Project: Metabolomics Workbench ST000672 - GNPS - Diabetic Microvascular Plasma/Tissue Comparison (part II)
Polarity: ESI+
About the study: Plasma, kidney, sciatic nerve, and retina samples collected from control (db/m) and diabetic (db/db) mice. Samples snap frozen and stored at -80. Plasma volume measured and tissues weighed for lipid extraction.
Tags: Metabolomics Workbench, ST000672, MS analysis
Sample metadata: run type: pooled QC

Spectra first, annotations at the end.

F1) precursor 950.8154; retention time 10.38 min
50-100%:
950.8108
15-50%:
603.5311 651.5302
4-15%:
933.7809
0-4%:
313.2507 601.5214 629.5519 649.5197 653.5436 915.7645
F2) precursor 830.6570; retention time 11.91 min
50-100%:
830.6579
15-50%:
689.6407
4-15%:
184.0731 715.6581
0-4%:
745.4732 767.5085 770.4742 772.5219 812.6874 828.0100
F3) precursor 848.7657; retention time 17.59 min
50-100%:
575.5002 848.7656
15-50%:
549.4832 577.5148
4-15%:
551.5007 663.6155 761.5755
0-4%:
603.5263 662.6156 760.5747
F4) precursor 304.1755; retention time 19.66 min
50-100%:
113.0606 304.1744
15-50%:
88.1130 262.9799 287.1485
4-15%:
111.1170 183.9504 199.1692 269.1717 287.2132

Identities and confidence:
F1 (950.8154): The ion is best explained as C61H108NO6+.
Peak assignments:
- m/z 601.5214 C39H69O4+
- m/z 629.5519 C41H73O4+
- m/z 649.5197 C43H69O4+
- m/z 950.8108 C61H108NO6+ (precursor)
F2 (830.6570): Precursor ion composition C47H93NO8P+; no structure assigned.
Peak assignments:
- m/z 184.0731 C5H15NO4P+
- m/z 689.6407 C45H85O4+
- m/z 830.6579 C47H93NO8P+ (precursor)
F3 (848.7657): Precursor ion composition C53H102NO6+; no structure assigned.
Peak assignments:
- m/z 551.5007 C35H67O4+
- m/z 575.5002 C37H67O4+
- m/z 848.7656 C53H102NO6+ (precursor)
F4 (304.1755): Composition C14H26NO6+; not identified further.
Peak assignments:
- m/z 111.1170 C8H15+
- m/z 113.0606 C6H9O2+
- m/z 199.1692 C12H23O2+
- m/z 287.1485 C14H23O6+ (NH3 lost)
- m/z 304.1744 C14H26NO6+ (precursor)
